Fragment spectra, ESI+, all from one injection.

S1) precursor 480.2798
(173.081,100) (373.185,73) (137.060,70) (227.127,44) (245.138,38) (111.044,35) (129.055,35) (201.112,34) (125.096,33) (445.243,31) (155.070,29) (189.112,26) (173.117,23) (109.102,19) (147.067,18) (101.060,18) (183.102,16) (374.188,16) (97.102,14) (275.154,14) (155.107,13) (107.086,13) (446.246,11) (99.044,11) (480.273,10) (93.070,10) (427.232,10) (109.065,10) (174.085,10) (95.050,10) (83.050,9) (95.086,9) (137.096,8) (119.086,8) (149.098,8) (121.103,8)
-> Likely formula C22H38O10 ([M+NH4]+, ion C22H42NO10+). tR 3.8 min.
Annotated peaks: 445.243 C22H37O9+; 427.232 C22H35O8+; 245.138 C12H21O5+; 227.127 C12H19O4+; 201.112 C10H17O4+; 189.112 C9H17O4+; 183.102 C10H15O3+; 173.117 C9H17O3+; 173.081 C8H13O4+; 155.107 C9H15O2+; 155.070 C8H11O3+; 137.096 C9H13O+; 137.060 C8H9O2+; 129.055 C6H9O3+; 119.086 C9H11+; 111.044 C6H7O2+; 109.102 C8H13+; 109.065 C7H9O+; 107.086 C8H11+; 101.060 C5H9O2+; 99.044 C5H7O2+; 97.102 C7H13+; 95.086 C7H11+; 95.050 C6H7O+; 93.070 C7H9+; 83.050 C5H7O+

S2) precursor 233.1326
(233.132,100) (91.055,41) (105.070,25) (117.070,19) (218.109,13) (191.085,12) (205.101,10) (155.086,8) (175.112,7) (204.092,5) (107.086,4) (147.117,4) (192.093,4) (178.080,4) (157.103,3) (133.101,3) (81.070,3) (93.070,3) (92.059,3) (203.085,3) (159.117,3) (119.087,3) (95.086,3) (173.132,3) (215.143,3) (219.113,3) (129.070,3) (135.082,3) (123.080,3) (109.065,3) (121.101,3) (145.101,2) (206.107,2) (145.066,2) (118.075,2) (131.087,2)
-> The ion is C18H17+. tR 3.8 min.
Annotated peaks: 233.132 C18H17+ (precursor); 218.109 C17H14+•; 205.101 C16H13+; 203.085 C16H11+; 191.085 C15H11+; 155.086 C12H11+; 145.101 C11H13+; 129.070 C10H9+; 117.070 C9H9+; 107.086 C8H11+; 105.070 C8H9+; 95.086 C7H11+; 93.070 C7H9+; 91.055 C7H7+; 81.070 C6H9+

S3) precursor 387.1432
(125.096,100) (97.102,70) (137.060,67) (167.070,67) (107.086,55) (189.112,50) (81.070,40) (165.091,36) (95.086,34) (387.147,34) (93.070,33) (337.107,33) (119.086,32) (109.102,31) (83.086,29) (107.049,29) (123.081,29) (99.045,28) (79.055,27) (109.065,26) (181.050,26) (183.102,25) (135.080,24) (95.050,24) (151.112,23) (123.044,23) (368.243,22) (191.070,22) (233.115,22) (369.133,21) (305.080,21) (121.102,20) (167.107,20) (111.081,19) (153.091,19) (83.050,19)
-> The ion is best explained as C21H23O7+. tR 3.9 min.
Annotated peaks: 387.147 C21H23O7+ (precursor); 369.133 C21H21O6+; 337.107 C20H17O5+; 305.080 C19H13O4+; 191.070 C11H11O3+; 189.112 C9H17O4+; 183.102 C10H15O3+; 181.050 C9H9O4+; 167.107 C10H15O2+; 167.070 C9H11O3+; 165.091 C10H13O2+; 153.091 C9H13O2+; 151.112 C10H15O+; 137.060 C8H9O2+; 123.044 C7H7O2+; 119.086 C9H11+; 111.081 C7H11O+; 109.102 C8H13+; 109.065 C7H9O+; 107.086 C8H11+; 107.049 C7H7O+; 99.045 C5H7O2+; 97.102 C7H13+; 95.086 C7H11+; 95.050 C6H7O+; 93.070 C7H9+; 83.086 C6H11+; 83.050 C5H7O+; 81.070 C6H9+; 79.055 C6H7+

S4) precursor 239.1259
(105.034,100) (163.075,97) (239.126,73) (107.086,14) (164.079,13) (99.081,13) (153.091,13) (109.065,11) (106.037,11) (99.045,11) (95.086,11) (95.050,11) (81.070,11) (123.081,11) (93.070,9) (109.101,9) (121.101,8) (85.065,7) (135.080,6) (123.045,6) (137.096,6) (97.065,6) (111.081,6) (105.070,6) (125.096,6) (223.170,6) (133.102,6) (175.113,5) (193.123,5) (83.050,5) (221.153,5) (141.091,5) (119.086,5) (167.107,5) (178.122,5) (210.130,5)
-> Likely formula C11H20O4 ([M+Na]+, ion C11H20NaO4+). Another ion of the same compound would help confirm this. tR 4.0 min.
Annotated peaks: 239.126 C11H20NaO4+ (precursor); 167.107 C10H15O2+; 153.091 C9H13O2+; 141.091 C8H13O2+; 137.096 C9H13O+; 123.045 C7H7O2+; 119.086 C9H11+; 111.081 C7H11O+; 109.101 C8H13+; 109.065 C7H9O+; 107.086 C8H11+; 105.070 C8H9+; 105.034 C7H5O+; 99.081 C6H11O+; 99.045 C5H7O2+; 97.065 C6H9O+; 95.086 C7H11+; 95.050 C6H7O+; 93.070 C7H9+; 85.065 C5H9O+; 83.050 C5H7O+; 81.070 C6H9+

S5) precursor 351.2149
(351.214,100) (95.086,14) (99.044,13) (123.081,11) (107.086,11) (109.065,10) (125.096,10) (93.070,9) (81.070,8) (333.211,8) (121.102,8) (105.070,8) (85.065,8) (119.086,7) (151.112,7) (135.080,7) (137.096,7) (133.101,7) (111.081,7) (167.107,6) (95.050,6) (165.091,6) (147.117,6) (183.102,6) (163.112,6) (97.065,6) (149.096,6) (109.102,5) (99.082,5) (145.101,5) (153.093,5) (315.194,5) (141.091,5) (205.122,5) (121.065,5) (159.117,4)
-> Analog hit: FA 18:3;O2 | [M+H-H2O]+ | delta +58.0055 | +C2H2O2. That gives C20H31O5+. The scaffold is a hypothesis. tR 4.0 min.
Annotated peaks: 351.214 C20H31O5+ (precursor); 205.122 C13H17O2+; 183.102 C10H15O3+; 167.107 C10H15O2+; 165.091 C10H13O2+; 163.112 C11H15O+; 159.117 C12H15+; 151.112 C10H15O+; 147.117 C11H15+; 145.101 C11H13+; 141.091 C8H13O2+; 137.096 C9H13O+; 121.065 C8H9O+; 119.086 C9H11+; 111.081 C7H11O+; 109.102 C8H13+; 109.065 C7H9O+; 107.086 C8H11+; 105.070 C8H9+; 97.065 C6H9O+; 95.086 C7H11+; 95.050 C6H7O+; 93.070 C7H9+; 85.065 C5H9O+; 81.070 C6H9+

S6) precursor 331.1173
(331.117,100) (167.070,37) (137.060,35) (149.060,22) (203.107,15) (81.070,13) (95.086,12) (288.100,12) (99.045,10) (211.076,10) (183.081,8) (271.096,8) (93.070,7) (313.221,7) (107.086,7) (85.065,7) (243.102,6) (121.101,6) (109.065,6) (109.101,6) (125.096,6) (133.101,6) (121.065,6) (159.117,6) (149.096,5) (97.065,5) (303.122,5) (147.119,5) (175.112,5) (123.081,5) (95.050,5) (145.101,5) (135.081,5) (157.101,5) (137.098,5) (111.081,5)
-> Likely formula C18H18O6 ([M+H]+, ion C18H19O6+). tR 4.0 min.
Annotated peaks: 331.117 C18H19O6+ (precursor); 303.122 C17H19O5+; 288.100 C16H16O5+•; 271.096 C16H15O4+; 243.102 C15H15O3+; 211.076 C14H11O2+; 203.107 C13H15O2+; 183.081 C13H11O+; 175.112 C12H15O+; 167.070 C9H11O3+; 159.117 C12H15+; 157.101 C12H13+; 149.060 C9H9O2+; 145.101 C11H13+; 137.060 C8H9O2+; 121.065 C8H9O+; 111.081 C7H11O+; 109.101 C8H13+; 109.065 C7H9O+; 107.086 C8H11+; 99.045 C5H7O2+; 97.065 C6H9O+; 95.086 C7H11+; 95.050 C6H7O+; 93.070 C7H9+; 85.065 C5H9O+; 81.070 C6H9+

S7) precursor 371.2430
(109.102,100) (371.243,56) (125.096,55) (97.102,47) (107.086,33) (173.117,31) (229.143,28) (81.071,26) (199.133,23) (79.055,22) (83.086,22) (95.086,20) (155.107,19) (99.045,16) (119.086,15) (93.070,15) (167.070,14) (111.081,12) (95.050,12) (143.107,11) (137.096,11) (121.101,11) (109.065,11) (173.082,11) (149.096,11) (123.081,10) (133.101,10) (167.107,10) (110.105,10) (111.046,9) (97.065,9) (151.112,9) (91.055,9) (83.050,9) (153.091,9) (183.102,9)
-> C20H35O6+ fits the precursor and fragments; [M+H]+ of C20H34O6. Structure not assigned. tR 4.1 min.
Annotated peaks: 371.243 C20H35O6+ (precursor); 229.143 C12H21O4+; 199.133 C11H19O3+; 183.102 C10H15O3+; 173.117 C9H17O3+; 173.082 C8H13O4+; 167.107 C10H15O2+; 167.070 C9H11O3+; 155.107 C9H15O2+; 153.091 C9H13O2+; 151.112 C10H15O+; 143.107 C8H15O2+; 137.096 C9H13O+; 119.086 C9H11+; 111.081 C7H11O+; 109.102 C8H13+; 109.065 C7H9O+; 107.086 C8H11+; 99.045 C5H7O2+; 97.102 C7H13+; 97.065 C6H9O+; 95.086 C7H11+; 95.050 C6H7O+; 93.070 C7H9+; 91.055 C7H7+; 83.086 C6H11+; 83.050 C5H7O+; 81.071 C6H9+; 79.055 C6H7+

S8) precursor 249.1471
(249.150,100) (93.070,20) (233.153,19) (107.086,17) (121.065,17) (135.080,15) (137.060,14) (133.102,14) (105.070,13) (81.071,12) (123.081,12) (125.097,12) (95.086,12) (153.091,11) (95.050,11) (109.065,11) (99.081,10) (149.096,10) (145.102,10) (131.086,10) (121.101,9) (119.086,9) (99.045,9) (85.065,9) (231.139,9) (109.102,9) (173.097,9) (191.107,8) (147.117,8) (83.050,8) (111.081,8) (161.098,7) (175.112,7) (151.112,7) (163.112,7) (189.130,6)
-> The ion is C15H21O3+. May be an in-source fragment. tR 4.2 min.
Annotated peaks: 249.150 C15H21O3+ (precursor); 231.139 C15H19O2+; 191.107 C12H15O2+; 175.112 C12H15O+; 173.097 C12H13O+; 163.112 C11H15O+; 153.091 C9H13O2+; 151.112 C10H15O+; 147.117 C11H15+; 145.102 C11H13+; 137.060 C8H9O2+; 131.086 C10H11+; 121.065 C8H9O+; 119.086 C9H11+; 111.081 C7H11O+; 109.102 C8H13+; 109.065 C7H9O+; 107.086 C8H11+; 105.070 C8H9+; 99.081 C6H11O+; 99.045 C5H7O2+; 95.086 C7H11+; 95.050 C6H7O+; 93.070 C7H9+; 85.065 C5H9O+; 83.050 C5H7O+; 81.071 C6H9+

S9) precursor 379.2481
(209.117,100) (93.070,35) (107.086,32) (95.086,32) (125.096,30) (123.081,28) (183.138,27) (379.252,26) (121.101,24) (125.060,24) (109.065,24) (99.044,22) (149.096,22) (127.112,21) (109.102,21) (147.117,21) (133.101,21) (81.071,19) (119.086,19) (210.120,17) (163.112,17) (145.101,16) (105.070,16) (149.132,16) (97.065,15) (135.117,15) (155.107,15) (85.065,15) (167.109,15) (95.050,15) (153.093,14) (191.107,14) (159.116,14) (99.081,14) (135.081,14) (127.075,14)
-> Likely formula C22H34O5 ([M+H]+, ion C22H35O5+). tR 4.3 min.
Annotated peaks: 379.252 C22H35O5+ (precursor); 209.117 C12H17O3+; 191.107 C12H15O2+; 183.138 C11H19O2+; 163.112 C11H15O+; 159.116 C12H15+; 155.107 C9H15O2+; 149.132 C11H17+; 147.117 C11H15+; 145.101 C11H13+; 135.117 C10H15+; 127.112 C8H15O+; 127.075 C7H11O2+; 125.060 C7H9O2+; 119.086 C9H11+; 109.102 C8H13+; 109.065 C7H9O+; 107.086 C8H11+; 105.070 C8H9+; 99.081 C6H11O+; 99.044 C5H7O2+; 97.065 C6H9O+; 95.086 C7H11+; 95.050 C6H7O+; 93.070 C7H9+; 85.065 C5H9O+; 81.071 C6H9+

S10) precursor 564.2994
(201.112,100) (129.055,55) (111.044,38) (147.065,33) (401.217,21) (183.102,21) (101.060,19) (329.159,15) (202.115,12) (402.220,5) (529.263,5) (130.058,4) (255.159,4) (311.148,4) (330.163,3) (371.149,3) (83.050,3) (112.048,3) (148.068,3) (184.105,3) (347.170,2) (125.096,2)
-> Likely formula C26H42O12 ([M+NH4]+, ion C26H46NO12+). Likely class: Carboxylic acids and derivatives. tR 4.4 min.
Structure candidates for C26H42O12 [M+NH4]+, most likely first: 0.18 O=C(O)CCCCC(=O)OCCCCOC(=O)CCCCC(=O)OCCCCOC(=O)CCCCC(=O)O (in silico); 0.82 something else
Annotated peaks: 529.263 C26H41O11+; 401.217 C20H33O8+; 329.159 C16H25O7+; 201.112 C10H17O4+; 183.102 C10H15O3+; 147.065 C6H11O4+; 129.055 C6H9O3+; 111.044 C6H7O2+; 101.060 C5H9O2+

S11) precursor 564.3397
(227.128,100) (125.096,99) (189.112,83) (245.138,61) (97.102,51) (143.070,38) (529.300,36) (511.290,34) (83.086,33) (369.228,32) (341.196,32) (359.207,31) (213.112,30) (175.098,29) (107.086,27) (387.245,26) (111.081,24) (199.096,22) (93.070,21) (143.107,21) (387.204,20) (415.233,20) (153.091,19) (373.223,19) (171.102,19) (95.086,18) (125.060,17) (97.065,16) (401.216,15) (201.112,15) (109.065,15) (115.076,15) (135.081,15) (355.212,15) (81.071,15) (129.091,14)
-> The ion is C27H50NO11+. tR 4.5 min.
Annotated peaks: 529.300 C27H45O10+; 511.290 C27H43O9+; 415.233 C21H35O8+; 401.216 C20H33O8+; 373.223 C19H33O7+; 369.228 C20H33O6+; 359.207 C18H31O7+; 355.212 C19H31O6+; 341.196 C18H29O6+; 245.138 C12H21O5+; 227.128 C12H19O4+; 213.112 C11H17O4+; 201.112 C10H17O4+; 199.096 C10H15O4+; 189.112 C9H17O4+; 175.098 C11H13NO+•; 171.102 C9H15O3+; 153.091 C9H13O2+; 143.107 C8H15O2+; 143.070 C7H11O3+; 129.091 C7H13O2+; 125.060 C7H9O2+; 115.076 C6H11O2+; 111.081 C7H11O+; 109.065 C7H9O+; 107.086 C8H11+; 97.102 C7H13+; 97.065 C6H9O+; 95.086 C7H11+; 93.070 C7H9+; 83.086 C6H11+; 81.071 C6H9+

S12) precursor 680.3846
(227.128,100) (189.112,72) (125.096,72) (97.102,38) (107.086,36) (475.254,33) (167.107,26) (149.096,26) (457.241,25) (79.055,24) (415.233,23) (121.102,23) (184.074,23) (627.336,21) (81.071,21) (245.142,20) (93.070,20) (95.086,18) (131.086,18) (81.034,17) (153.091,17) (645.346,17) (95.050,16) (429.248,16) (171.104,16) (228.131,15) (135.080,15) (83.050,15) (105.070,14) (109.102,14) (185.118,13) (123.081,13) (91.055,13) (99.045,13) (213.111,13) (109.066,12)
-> The ion is C32H58NO14+. tR 4.5 min.
Annotated peaks: 645.346 C32H53O13+; 627.336 C32H51O12+; 475.254 C23H39O10+; 429.248 C22H37O8+; 415.233 C21H35O8+; 245.142 C15H19NO2+•; 227.128 C12H19O4+; 213.111 C11H17O4+; 189.112 C9H17O4+; 185.118 C10H17O3+; 184.074 C9H12O4+•; 171.104 C12H13N+•; 167.107 C10H15O2+; 153.091 C9H13O2+; 131.086 C10H11+; 109.102 C8H13+; 109.066 C7H9O+; 107.086 C8H11+; 105.070 C8H9+; 99.045 C5H7O2+; 97.102 C7H13+; 95.086 C7H11+; 95.050 C6H7O+; 93.070 C7H9+; 91.055 C7H7+; 83.050 C5H7O+; 81.071 C6H9+; 81.034 C5H5O+; 79.055 C6H7+

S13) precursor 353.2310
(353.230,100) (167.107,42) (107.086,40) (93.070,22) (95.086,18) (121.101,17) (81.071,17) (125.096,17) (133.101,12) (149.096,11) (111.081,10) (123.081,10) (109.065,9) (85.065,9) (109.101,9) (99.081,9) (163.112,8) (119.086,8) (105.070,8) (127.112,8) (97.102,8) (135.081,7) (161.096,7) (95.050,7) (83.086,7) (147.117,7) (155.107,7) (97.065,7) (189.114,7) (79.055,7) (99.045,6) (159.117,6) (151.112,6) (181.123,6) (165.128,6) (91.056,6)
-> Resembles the [M+H]+ spectrum of Sterebin A (CC(=O)C=CC1C(C)(O)C(O)C(O)C2C(C)(C)CCCC21C, m/z 311.2217); the precursor differs by +C2H2O. That gives C20H32O5 ([M+H]+). The link is tentative. tR 4.5 min.
Annotated peaks: 353.230 C20H33O5+ (precursor); 167.107 C10H15O2+; 165.128 C11H17O+; 163.112 C11H15O+; 161.096 C11H13O+; 159.117 C12H15+; 151.112 C10H15O+; 147.117 C11H15+; 119.086 C9H11+; 111.081 C7H11O+; 109.101 C8H13+; 109.065 C7H9O+; 107.086 C8H11+; 105.070 C8H9+; 99.081 C6H11O+; 99.045 C5H7O2+; 97.102 C7H13+; 97.065 C6H9O+; 95.086 C7H11+; 95.050 C6H7O+; 93.070 C7H9+; 85.065 C5H9O+; 83.086 C6H11+; 81.071 C6H9+; 79.055 C6H7+

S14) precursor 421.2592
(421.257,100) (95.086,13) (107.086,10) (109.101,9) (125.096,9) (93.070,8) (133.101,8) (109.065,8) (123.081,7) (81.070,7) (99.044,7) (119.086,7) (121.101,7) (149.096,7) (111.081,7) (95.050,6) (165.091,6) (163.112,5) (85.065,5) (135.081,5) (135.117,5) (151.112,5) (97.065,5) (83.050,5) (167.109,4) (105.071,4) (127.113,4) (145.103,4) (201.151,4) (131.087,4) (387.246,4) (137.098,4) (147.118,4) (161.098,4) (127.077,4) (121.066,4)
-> The ion is C24H37O6+. tR 4.6 min.
Annotated peaks: 421.257 C24H37O6+ (precursor); 165.091 C10H13O2+; 163.112 C11H15O+; 151.112 C10H15O+; 135.117 C10H15+; 119.086 C9H11+; 111.081 C7H11O+; 109.101 C8H13+; 109.065 C7H9O+; 107.086 C8H11+; 99.044 C5H7O2+; 97.065 C6H9O+; 95.086 C7H11+; 95.050 C6H7O+; 93.070 C7H9+; 85.065 C5H9O+; 81.070 C6H9+

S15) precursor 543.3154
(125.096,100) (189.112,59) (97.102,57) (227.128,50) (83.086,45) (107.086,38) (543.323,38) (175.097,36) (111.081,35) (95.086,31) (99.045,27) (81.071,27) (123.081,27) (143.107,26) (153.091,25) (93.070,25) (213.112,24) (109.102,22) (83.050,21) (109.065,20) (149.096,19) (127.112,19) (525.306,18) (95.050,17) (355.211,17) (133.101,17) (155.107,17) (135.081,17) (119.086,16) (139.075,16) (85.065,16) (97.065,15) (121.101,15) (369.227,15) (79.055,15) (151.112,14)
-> Ion formula probably C28H47O10+. tR 4.6 min.
Annotated peaks: 525.306 C28H45O9+; 369.227 C20H33O6+; 355.211 C19H31O6+; 227.128 C12H19O4+; 213.112 C11H17O4+; 189.112 C9H17O4+; 175.097 C8H15O4+; 155.107 C9H15O2+; 153.091 C9H13O2+; 151.112 C10H15O+; 143.107 C8H15O2+; 139.075 C8H11O2+; 127.112 C8H15O+; 119.086 C9H11+; 111.081 C7H11O+; 109.102 C8H13+; 109.065 C7H9O+; 107.086 C8H11+; 99.045 C5H7O2+; 97.102 C7H13+; 97.065 C6H9O+; 95.086 C7H11+; 95.050 C6H7O+; 93.070 C7H9+; 85.065 C5H9O+; 83.086 C6H11+; 83.050 C5H7O+; 81.071 C6H9+; 79.055 C6H7+

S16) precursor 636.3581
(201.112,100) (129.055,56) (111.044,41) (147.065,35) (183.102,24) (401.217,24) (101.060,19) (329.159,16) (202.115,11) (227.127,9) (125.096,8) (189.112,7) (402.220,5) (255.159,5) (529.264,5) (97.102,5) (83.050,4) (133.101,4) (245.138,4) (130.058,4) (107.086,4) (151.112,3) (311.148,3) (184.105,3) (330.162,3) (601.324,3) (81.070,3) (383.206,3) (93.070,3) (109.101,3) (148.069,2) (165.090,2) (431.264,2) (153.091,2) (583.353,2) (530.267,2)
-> Likely formula C30H50O13 ([M+NH4]+, ion C30H54NO13+). tR 4.7 min.
Structure candidates for C30H50O13 [M+NH4]+, most likely first: 0.19 O=C(O)CCCCC(=O)OCCCCOC(=O)CCCCC(=O)OCCCCOC(=O)CCCCC(=O)OCCCCO (in silico); 0.81 something else
Annotated peaks: 401.217 C20H33O8+; 329.159 C16H25O7+; 255.159 C14H23O4+; 227.127 C12H19O4+; 201.112 C10H17O4+; 189.112 C9H17O4+; 183.102 C10H15O3+; 147.065 C6H11O4+; 129.055 C6H9O3+; 111.044 C6H7O2+; 101.060 C5H9O2+; 97.102 C7H13+; 83.050 C5H7O+

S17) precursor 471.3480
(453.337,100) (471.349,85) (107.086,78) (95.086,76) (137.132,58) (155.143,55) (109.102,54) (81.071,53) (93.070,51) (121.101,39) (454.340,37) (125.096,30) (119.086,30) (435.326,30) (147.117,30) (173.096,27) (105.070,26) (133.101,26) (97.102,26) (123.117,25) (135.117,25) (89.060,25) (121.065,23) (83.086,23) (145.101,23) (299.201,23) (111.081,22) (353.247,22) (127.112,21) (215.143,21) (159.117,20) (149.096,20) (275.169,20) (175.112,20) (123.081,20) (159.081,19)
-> Likely formula C30H46O4 ([M+H]+, ion C30H47O4+). tR 5.1 min.
Structure candidates for C30H46O4 [M+H]+, most likely first: 0.11 CC(C)C(=O)CCC(C)C1CCC2(C)C3=C(C(=O)CC12C)C1(C)CCC(O)C(C)(C)C1CC3=O; 0.04 11-Keto-beta-boswellic acid, CC1CCC2(C)CCC3(C)C(=CC(=O)C4C5(C)CCC(O)C(C)(C(=O)O)C5CCC43C)C2C1C; 0.85 something else
Annotated peaks: 471.349 C30H47O4+ (precursor); 453.337 C30H45O3+; 435.326 C30H43O2+; 353.247 C24H33O2+; 299.201 C20H27O2+; 215.143 C15H19O+; 175.112 C12H15O+; 173.096 C12H13O+; 159.117 C12H15+; 159.081 C11H11O+; 155.143 C10H19O+; 147.117 C11H15+; 145.101 C11H13+; 137.132 C10H17+; 135.117 C10H15+; 127.112 C8H15O+; 123.117 C9H15+; 121.065 C8H9O+; 119.086 C9H11+; 111.081 C7H11O+; 109.102 C8H13+; 107.086 C8H11+; 105.070 C8H9+; 97.102 C7H13+; 95.086 C7H11+; 93.070 C7H9+; 83.086 C6H11+; 81.071 C6H9+

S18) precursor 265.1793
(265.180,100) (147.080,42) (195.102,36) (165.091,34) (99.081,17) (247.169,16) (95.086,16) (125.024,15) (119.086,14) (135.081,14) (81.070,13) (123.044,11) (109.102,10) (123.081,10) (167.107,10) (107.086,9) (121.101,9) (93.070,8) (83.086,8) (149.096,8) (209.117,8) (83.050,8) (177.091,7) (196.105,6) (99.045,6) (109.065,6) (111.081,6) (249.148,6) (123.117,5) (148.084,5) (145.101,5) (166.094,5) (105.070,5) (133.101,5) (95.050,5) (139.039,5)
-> The ion is C16H25O3+. tR 5.1 min.
Annotated peaks: 265.180 C16H25O3+ (precursor); 249.148 C15H21O3+; 247.169 C16H23O2+; 209.117 C12H17O3+; 195.102 C11H15O3+; 177.091 C11H13O2+; 167.107 C10H15O2+; 165.091 C10H13O2+; 147.080 C10H11O+; 145.101 C11H13+; 139.039 C7H7O3+; 125.024 C6H5O3+; 123.117 C9H15+; 123.044 C7H7O2+; 119.086 C9H11+; 111.081 C7H11O+; 109.102 C8H13+; 109.065 C7H9O+; 107.086 C8H11+; 105.070 C8H9+; 99.081 C6H11O+; 99.045 C5H7O2+; 95.086 C7H11+; 95.050 C6H7O+; 93.070 C7H9+; 83.086 C6H11+; 83.050 C5H7O+; 81.070 C6H9+

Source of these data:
Source given for the study: environmental samples
Acquired on: Q-Exactive
Preparation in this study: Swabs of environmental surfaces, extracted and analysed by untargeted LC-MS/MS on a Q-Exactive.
Setting: human habitat
Material: environmental swab
Project: MS Human Habitat Group 2
Tags: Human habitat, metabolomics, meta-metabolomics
